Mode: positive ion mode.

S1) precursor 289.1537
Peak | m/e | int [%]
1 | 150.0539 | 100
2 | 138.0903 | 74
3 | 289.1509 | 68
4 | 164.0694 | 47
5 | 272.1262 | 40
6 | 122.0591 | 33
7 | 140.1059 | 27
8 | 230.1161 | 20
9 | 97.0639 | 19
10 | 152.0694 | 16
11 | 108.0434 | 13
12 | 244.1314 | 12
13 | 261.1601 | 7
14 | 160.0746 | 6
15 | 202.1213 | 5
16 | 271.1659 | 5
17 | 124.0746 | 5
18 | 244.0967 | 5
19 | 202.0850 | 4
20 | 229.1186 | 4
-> Composition C16H21N2O3+; not identified further. Eluted at 6.0 min.
Peak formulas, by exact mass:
- m/z 97.0639 C6H9O+
- m/z 108.0434 C6H6NO+
- m/z 122.0591 C7H8NO+
- m/z 124.0746 C7H10NO+
- m/z 138.0903 C8H12NO+
- m/z 140.1059 C8H14NO+
- m/z 150.0539 C8H8NO2+
- m/z 152.0694 C8H10NO2+
- m/z 160.0746 C10H10NO+
- m/z 164.0694 C9H10NO2+
- m/z 202.0850 C12H12NO2+ loss of C4H9NO
- m/z 202.1213 C13H16NO+ loss of C3H5NO2
- m/z 230.1161 C14H16NO2+ loss of C2H5NO
- m/z 244.1314 C15H18NO2+ loss of CH3NO
- m/z 272.1262 C16H18NO3+ loss of NH3
- m/z 289.1509 precursor

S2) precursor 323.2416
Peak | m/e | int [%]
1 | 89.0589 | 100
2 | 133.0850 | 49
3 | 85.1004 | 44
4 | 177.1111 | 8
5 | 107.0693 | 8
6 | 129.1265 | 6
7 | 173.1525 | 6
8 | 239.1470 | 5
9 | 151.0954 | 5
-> Ion C16H35O6+, likely [M+H]+ of C16H34O6; structure open. Likely class: Organooxygen compounds. Eluted at 7.1 min.
Chance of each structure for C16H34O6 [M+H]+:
- 2-[2-[2-[2-(2-hexoxyethoxy)ethoxy]ethoxy]ethoxy]ethanol, CCCCCCOCCOCCOCCOCCOCCO, p=49%
- CC(C)CCCOCCOCCOCCOCCOCCO, p=13%
- CCC(C)CCOCCOCCOCCOCCOCCO, p=10%
- other, p=28%
Peak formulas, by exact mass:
- m/z 85.1004 C6H13+
- m/z 89.0589 C4H9O2+
- m/z 107.0693 C4H11O3+
- m/z 129.1265 C8H17O+
- m/z 133.0850 C6H13O3+
- m/z 151.0954 C6H15O4+
- m/z 173.1525 C10H21O2+
- m/z 177.1111 C8H17O4+
- m/z 239.1470 C10H23O6+ loss of C6H12

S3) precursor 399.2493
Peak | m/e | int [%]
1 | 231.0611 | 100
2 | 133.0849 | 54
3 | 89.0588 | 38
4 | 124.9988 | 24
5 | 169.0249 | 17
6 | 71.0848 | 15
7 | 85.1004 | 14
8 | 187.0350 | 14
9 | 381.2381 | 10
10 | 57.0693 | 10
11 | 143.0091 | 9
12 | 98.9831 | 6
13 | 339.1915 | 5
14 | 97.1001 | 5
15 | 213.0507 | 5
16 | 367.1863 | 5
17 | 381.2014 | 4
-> Level 3: related to the [M+H]+ ion of Triethylene Glycol Monododecyl Ether, CCCCCCCCCCCCOCCOCCOCCO, with +HO3P (+79.9663 Da). Formula C18H39O7P, [M+H]+. The scaffold is a hypothesis. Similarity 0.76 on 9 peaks. Eluted at 9.0 min.
Peak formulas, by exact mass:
- m/z 57.0693 C4H9+
- m/z 71.0848 C5H11+
- m/z 85.1004 C6H13+
- m/z 89.0588 C4H9O2+
- m/z 97.1001 C7H13+
- m/z 133.0849 C6H13O3+
- m/z 169.0249 C4H10O5P+
- m/z 187.0350 C4H12O6P+
- m/z 213.0507 C6H14O6P+
- m/z 231.0611 C6H16O7P+

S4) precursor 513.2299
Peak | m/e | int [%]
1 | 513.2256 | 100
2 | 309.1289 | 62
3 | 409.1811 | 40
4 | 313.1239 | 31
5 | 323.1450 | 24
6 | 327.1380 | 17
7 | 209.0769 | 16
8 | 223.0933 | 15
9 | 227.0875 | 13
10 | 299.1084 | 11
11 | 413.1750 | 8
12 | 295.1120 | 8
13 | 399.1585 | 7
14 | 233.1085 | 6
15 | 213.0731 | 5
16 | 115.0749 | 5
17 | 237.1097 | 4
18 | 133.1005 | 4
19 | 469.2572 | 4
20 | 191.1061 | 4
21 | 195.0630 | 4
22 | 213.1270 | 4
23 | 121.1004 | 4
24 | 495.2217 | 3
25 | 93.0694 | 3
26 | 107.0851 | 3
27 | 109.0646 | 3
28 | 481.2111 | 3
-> Ion C23H38NaO11+, likely [M+Na]+ of C23H38O11; structure open. Eluted at 8.4 min.
Peak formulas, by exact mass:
- m/z 93.0694 C7H9+
- m/z 107.0851 C8H11+
- m/z 109.0646 C7H9O+
- m/z 115.0749 C6H11O2+
- m/z 121.1004 C9H13+
- m/z 133.1005 C10H13+
- m/z 191.1061 C12H15O2+
- m/z 195.0630 C10H11O4+
- m/z 209.0769 C9H14NaO4+
- m/z 227.0875 C9H16NaO5+
- m/z 237.1097 C13H17O4+
- m/z 295.1120 C13H20NaO6+
- m/z 299.1084 C12H20NaO7+
- m/z 309.1289 C14H22NaO6+
- m/z 313.1239 C13H22NaO7+
- m/z 327.1380 C14H24NaO7+
- m/z 399.1585 C17H28NaO9+
- m/z 409.1811 C19H30NaO8+
- m/z 413.1750 C18H30NaO9+
- m/z 513.2256 precursor

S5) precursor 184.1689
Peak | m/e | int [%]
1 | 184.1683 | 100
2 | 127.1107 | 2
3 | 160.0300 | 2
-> Composition C11H22NO+; not identified further. Eluted at 4.8 min.
Chance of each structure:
- N-(2-hydroxypropyl)octanamide, CCCCCCCC(=O)NCC(C)O as [M+H-H2O]+, p=5%
- N-cyclopropyloctanamide, CCCCCCCC(=O)NC1CC1 as [M+H]+, p=4%
- N-(3-hydroxypropyl)octanamide, CCCCCCCC(=O)NCCCO as [M+H-H2O]+ (in silico), p=3%
- other, p=88%
Peak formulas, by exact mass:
- m/z 127.1107 C8H15O+ loss of C3H7N
- m/z 184.1683 precursor

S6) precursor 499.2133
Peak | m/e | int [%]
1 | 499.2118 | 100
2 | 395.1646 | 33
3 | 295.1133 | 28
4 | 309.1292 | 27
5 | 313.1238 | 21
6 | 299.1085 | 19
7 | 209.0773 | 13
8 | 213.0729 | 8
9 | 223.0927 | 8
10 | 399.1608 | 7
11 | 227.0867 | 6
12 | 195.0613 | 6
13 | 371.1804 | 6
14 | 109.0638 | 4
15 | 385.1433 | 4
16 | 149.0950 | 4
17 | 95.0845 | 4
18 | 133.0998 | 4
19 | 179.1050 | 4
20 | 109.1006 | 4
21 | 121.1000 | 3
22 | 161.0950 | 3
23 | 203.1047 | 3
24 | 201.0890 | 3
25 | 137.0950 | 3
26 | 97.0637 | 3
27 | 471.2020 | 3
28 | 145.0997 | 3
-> Ion C22H36NaO11+, likely [M+Na]+ of C22H36O11; structure open. Eluted at 8.0 min.
Peak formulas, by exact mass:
- m/z 95.0845 C7H11+
- m/z 97.0637 C6H9O+
- m/z 109.0638 C7H9O+
- m/z 109.1006 C8H13+
- m/z 121.1000 C9H13+
- m/z 133.0998 C10H13+
- m/z 137.0950 C9H13O+
- m/z 145.0997 C11H13+
- m/z 149.0950 C10H13O+
- m/z 161.0950 C11H13O+
- m/z 179.1050 C11H15O2+
- m/z 195.0613 C8H12NaO4+
- m/z 201.0890 C13H13O2+
- m/z 203.1047 C13H15O2+
- m/z 209.0773 C9H14NaO4+
- m/z 223.0927 C10H16NaO4+
- m/z 227.0867 C9H16NaO5+
- m/z 295.1133 C13H20NaO6+
- m/z 299.1085 C12H20NaO7+
- m/z 309.1292 C14H22NaO6+
- m/z 313.1238 C13H22NaO7+
- m/z 385.1433 C16H26NaO9+
- m/z 395.1646 C18H28NaO8+
- m/z 399.1608 C19H27O9+
- m/z 499.2118 precursor

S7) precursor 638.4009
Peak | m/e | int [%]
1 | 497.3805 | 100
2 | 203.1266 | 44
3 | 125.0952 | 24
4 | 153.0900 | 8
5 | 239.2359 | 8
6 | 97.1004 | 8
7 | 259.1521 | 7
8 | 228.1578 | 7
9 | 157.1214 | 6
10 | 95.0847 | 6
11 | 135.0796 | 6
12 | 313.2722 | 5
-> Composition C31H61NO10P+; not identified further. Likely class: Glycerophospholipids. Eluted at 10.3 min.
Peak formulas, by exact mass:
- m/z 95.0847 C7H11+
- m/z 97.1004 C7H13+
- m/z 125.0952 C8H13O+
- m/z 135.0796 C9H11O+
- m/z 153.0900 C9H13O2+
- m/z 157.1214 C9H17O2+
- m/z 203.1266 C10H19O4+
- m/z 228.1578 C12H22NO3+
- m/z 239.2359 C16H31O+
- m/z 259.1521 C13H23O5+
- m/z 313.2722 C19H37O3+
- m/z 497.3805 C29H53O6+

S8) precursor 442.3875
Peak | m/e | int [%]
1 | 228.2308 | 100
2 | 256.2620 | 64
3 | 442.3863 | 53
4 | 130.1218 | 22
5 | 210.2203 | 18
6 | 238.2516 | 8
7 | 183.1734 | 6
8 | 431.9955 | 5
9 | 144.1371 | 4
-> Best ion formula, uncertain: C26H52NO4+. Eluted at 9.0 min.
Peak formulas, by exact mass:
- m/z 130.1218 C7H16NO+
- m/z 144.1371 C8H18NO+
- m/z 183.1734 C12H23O+
- m/z 210.2203 C14H28N+
- m/z 228.2308 C14H30NO+
- m/z 238.2516 C16H32N+
- m/z 256.2620 C16H34NO+
- m/z 442.3863 precursor

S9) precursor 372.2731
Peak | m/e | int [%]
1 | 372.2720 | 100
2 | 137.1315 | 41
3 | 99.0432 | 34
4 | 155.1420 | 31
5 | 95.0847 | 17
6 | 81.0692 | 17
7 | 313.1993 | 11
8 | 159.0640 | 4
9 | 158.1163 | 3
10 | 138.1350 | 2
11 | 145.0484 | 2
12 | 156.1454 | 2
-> Composition C20H38NO5+; not identified further. Eluted at 7.0 min.
Peak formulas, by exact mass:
- m/z 81.0692 C6H9+
- m/z 95.0847 C7H11+
- m/z 99.0432 C5H7O2+
- m/z 137.1315 C10H17+
- m/z 145.0484 C6H9O4+
- m/z 155.1420 C10H19O+
- m/z 158.1163 C8H16NO2+
- m/z 159.0640 C7H11O4+
- m/z 313.1993 C17H29O5+ loss of C3H9N
- m/z 372.2720 precursor

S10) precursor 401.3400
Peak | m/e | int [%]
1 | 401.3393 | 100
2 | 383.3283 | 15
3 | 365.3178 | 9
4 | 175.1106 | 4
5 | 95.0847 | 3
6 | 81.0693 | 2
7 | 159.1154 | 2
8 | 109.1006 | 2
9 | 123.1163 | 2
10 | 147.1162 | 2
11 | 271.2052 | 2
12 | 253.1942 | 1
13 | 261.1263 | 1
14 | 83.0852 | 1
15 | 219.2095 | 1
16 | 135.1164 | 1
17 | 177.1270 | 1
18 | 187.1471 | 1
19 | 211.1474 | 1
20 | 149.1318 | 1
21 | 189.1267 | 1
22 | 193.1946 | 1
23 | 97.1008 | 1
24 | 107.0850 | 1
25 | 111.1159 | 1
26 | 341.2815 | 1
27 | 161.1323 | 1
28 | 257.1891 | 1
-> Composition C27H45O2+; not identified further. Eluted at 11.4 min.
Peak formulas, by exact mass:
- m/z 81.0693 C6H9+
- m/z 83.0852 C6H11+
- m/z 95.0847 C7H11+
- m/z 97.1008 C7H13+
- m/z 107.0850 C8H11+
- m/z 109.1006 C8H13+
- m/z 111.1159 C8H15+
- m/z 123.1163 C9H15+
- m/z 135.1164 C10H15+
- m/z 147.1162 C11H15+
- m/z 149.1318 C11H17+
- m/z 159.1154 C12H15+
- m/z 175.1106 C12H15O+
- m/z 187.1471 C14H19+
- m/z 189.1267 C13H17O+
- m/z 211.1474 C16H19+
- m/z 219.2095 C16H27+
- m/z 341.2815 C24H37O+ loss of C3H8O
- m/z 365.3178 C27H41+ loss of 2 H2O
- m/z 383.3283 C27H43O+ loss of H2O
- m/z 401.3393 precursor

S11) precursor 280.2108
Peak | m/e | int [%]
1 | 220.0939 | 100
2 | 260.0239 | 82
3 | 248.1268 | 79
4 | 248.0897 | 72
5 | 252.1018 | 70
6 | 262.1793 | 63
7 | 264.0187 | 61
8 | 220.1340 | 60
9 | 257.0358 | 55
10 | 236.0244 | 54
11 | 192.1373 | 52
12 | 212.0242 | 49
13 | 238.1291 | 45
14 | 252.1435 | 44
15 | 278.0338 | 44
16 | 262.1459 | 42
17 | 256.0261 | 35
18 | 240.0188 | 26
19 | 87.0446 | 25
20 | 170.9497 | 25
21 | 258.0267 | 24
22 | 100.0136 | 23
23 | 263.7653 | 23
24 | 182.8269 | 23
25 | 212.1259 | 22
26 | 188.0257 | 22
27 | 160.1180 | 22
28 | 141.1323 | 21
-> Unknown. Eluted at 6.3 min.

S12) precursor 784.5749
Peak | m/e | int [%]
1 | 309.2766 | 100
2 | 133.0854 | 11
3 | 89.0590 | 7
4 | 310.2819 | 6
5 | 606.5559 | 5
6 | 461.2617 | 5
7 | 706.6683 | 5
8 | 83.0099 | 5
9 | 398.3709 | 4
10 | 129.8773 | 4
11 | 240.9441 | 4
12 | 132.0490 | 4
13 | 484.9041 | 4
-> Ion C40H82NO13+, likely [M+NH4]+ of C40H78O13; structure open. Eluted at 10.8 min.
Chance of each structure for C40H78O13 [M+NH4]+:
- CCCCCCCCC=CCCCCCCCC(=O)OCCOCCOCCOCCOCCOCCOCCOCCOCCOCCOCCO (in silico), p=20%
- other, p=80%
Peak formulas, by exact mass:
- m/z 89.0590 C4H9O2+
- m/z 133.0854 C6H13O3+
- m/z 309.2766 C20H37O2+

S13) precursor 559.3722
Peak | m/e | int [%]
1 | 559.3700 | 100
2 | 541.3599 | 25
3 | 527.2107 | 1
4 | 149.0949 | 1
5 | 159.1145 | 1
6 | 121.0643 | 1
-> Best ion formula, uncertain: C32H51N2O6+. Eluted at 6.8 min.
Peak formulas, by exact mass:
- m/z 121.0643 C8H9O+
- m/z 149.0949 C10H13O+
- m/z 541.3599 C32H49N2O5+ loss of H2O
- m/z 559.3700 precursor

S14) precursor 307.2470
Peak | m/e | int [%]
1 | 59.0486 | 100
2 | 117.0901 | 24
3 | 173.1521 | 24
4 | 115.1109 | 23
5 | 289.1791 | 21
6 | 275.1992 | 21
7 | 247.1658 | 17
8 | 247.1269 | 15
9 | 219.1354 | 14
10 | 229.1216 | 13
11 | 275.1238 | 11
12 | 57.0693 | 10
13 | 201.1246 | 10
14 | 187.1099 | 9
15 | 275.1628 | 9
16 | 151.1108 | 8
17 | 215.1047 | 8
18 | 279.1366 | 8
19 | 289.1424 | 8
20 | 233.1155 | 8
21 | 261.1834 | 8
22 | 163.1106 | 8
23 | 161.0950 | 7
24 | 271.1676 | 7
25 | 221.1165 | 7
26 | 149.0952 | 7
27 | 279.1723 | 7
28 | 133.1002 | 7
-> Ion C16H35O5+, likely [M+H]+ of C16H34O5; structure open. Likely class: Organooxygen compounds. Eluted at 8.2 min.
Chance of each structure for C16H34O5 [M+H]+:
- 3-[3-[3-(3-butoxypropoxy)propoxy]propoxy]propan-1-ol, CCCCOCCCOCCCOCCCOCCCO, p=22%
- CCCCOCC(C)OCC(C)OCC(C)OCC(C)O, p=13%
- other, p=65%
Peak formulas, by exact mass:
- m/z 57.0693 C4H9+
- m/z 59.0486 C3H7O+
- m/z 115.1109 C7H15O+
- m/z 117.0901 C6H13O2+
- m/z 133.1002 C10H13+
- m/z 149.0952 C10H13O+
- m/z 151.1108 C10H15O+
- m/z 163.1106 C11H15O+
- m/z 173.1521 C10H21O2+

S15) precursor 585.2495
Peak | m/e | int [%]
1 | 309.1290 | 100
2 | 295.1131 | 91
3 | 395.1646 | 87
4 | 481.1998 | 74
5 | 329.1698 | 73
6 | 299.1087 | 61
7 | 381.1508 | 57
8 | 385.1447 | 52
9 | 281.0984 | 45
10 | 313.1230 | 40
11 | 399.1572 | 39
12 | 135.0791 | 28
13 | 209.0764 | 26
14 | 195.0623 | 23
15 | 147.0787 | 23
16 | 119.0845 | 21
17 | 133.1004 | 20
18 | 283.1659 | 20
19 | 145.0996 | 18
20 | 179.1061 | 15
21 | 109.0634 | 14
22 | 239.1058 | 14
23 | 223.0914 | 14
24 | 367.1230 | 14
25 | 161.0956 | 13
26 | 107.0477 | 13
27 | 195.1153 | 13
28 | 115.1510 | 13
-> Ion C26H42NaO13+, likely [M+Na]+ of C26H42O13; structure open. Eluted at 8.5 min.
Peak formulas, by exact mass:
- m/z 107.0477 C7H7O+
- m/z 109.0634 C7H9O+
- m/z 119.0845 C9H11+
- m/z 133.1004 C10H13+
- m/z 135.0791 C9H11O+
- m/z 145.0996 C11H13+
- m/z 147.0787 C10H11O+
- m/z 161.0956 C11H13O+
- m/z 179.1061 C11H15O2+
- m/z 195.1153 C15H15+
- m/z 209.0764 C9H14NaO4+
- m/z 223.0914 C10H16NaO4+
- m/z 239.1058 C16H15O2+
- m/z 295.1131 C13H20NaO6+
- m/z 299.1087 C12H20NaO7+
- m/z 309.1290 C14H22NaO6+
- m/z 313.1230 C13H22NaO7+
- m/z 329.1698 C18H26NaO4+
- m/z 381.1508 C19H25O8+
- m/z 385.1447 C16H26NaO9+
- m/z 395.1646 C18H28NaO8+
- m/z 481.1998 C22H34NaO10+

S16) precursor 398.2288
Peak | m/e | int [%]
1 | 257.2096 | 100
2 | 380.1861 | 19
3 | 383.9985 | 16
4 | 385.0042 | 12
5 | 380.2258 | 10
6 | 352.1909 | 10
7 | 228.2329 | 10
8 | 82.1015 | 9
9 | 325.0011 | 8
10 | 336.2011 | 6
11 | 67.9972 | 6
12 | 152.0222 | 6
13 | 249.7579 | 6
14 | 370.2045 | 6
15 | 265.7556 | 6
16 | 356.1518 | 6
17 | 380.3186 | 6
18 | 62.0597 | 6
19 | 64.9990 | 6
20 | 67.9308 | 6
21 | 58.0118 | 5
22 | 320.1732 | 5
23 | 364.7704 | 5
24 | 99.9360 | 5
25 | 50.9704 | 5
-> lysophosphatidylethanolamine; LPE 12:0; C17H36NO7P; [M+H]+. The spectrum gives chain length, not branching or attachment site. Eluted at 7.7 min.
Peak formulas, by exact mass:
- m/z 62.0597 C2H8NO+
- m/z 257.2096 C15H29O3+

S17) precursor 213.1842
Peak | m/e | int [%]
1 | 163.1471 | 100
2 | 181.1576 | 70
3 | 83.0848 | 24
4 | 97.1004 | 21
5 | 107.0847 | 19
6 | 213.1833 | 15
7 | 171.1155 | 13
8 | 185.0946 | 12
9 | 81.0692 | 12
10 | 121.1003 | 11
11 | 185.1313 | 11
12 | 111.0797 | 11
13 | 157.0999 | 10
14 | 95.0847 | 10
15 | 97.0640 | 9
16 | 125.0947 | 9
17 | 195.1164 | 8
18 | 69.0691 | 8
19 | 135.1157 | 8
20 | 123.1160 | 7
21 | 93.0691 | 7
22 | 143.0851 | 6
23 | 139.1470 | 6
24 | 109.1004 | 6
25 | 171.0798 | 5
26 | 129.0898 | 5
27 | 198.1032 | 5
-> Composition C13H25O2+; not identified further. Eluted at 8.7 min.
Chance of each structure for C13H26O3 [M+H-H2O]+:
- methyl 5-hydroxydodecanoate, CCCCCCCC(O)CCCC(=O)OC, p=7%
- methyl 10-hydroxydodecanoate, CCC(O)CCCCCCCCC(=O)OC, p=5%
- methyl 4-hydroxydodecanoate, CCCCCCCCC(O)CCC(=O)OC, p=3%
- other, p=85%
Peak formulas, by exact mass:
- m/z 69.0691 C5H9+
- m/z 81.0692 C6H9+
- m/z 83.0848 C6H11+
- m/z 93.0691 C7H9+
- m/z 95.0847 C7H11+
- m/z 97.0640 C6H9O+
- m/z 97.1004 C7H13+
- m/z 107.0847 C8H11+
- m/z 109.1004 C8H13+
- m/z 111.0797 C7H11O+
- m/z 123.1160 C9H15+ loss of C4H10O2
- m/z 125.0947 C8H13O+ loss of C5H12O
- m/z 129.0898 C7H13O2+ loss of C6H12
- m/z 135.1157 C10H15+ loss of C3H10O2
- m/z 139.1470 C10H19+ loss of C3H6O2
- m/z 163.1471 C12H19+ loss of CH6O2
- m/z 181.1576 C12H21O+ loss of CH4O
- m/z 213.1833 precursor

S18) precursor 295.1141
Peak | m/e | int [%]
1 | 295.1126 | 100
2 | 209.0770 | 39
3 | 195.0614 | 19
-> Ion C13H20NaO6+, likely [M+Na]+ of C13H20O6; structure open. Eluted at 7.6 min.
Chance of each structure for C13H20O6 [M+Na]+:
- CCC1CC(=O)OC(C)CC(=O)OC(C)CC(=O)O1, p=17%
- CC1CCC(=O)OC(C)CC(=O)OC(C)CC(=O)O1 (in silico), p=11%
- other, p=72%
Peak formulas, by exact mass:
- m/z 195.0614 C8H12NaO4+
- m/z 209.0770 C9H14NaO4+ loss of C4H6O2
- m/z 295.1126 precursor

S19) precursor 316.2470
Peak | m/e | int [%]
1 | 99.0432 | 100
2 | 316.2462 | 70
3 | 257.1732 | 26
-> Composition C17H34NO4+; not identified further. Eluted at 6.6 min.
Peak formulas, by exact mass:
- m/z 99.0432 C5H7O2+
- m/z 257.1732 C14H25O4+ loss of C3H9N
- m/z 316.2462 precursor

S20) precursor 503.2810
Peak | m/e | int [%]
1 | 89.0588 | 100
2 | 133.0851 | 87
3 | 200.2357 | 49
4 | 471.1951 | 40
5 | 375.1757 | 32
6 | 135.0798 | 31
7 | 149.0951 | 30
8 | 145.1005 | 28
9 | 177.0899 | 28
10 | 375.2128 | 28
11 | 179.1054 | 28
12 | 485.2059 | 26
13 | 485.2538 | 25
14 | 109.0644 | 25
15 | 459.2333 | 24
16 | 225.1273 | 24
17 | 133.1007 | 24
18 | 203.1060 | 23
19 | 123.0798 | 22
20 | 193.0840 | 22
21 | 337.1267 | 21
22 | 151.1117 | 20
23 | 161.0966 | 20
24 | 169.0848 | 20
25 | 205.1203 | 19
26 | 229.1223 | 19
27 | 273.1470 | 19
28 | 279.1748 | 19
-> Ion C23H44NaO10+, likely [M+Na]+ of C23H44O10; structure open. Another ion of the same compound would help confirm this. Eluted at 7.6 min.
Peak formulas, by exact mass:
- m/z 89.0588 C4H9O2+
- m/z 109.0644 C7H9O+
- m/z 123.0798 C8H11O+
- m/z 133.0851 C6H13O3+
- m/z 133.1007 C10H13+
- m/z 135.0798 C9H11O+
- m/z 145.1005 C11H13+
- m/z 149.0951 C10H13O+
- m/z 169.0848 C9H13O3+
- m/z 177.0899 C11H13O2+
- m/z 179.1054 C11H15O2+
- m/z 193.0840 C11H13O3+
- m/z 203.1060 C13H15O2+
- m/z 205.1203 C13H17O2+
- m/z 273.1470 C17H21O3+
- m/z 375.2128 C22H31O5+

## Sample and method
Source given for the study: environmental samples
Mass spectrometer: LTQ Orbitrap Elite
Material: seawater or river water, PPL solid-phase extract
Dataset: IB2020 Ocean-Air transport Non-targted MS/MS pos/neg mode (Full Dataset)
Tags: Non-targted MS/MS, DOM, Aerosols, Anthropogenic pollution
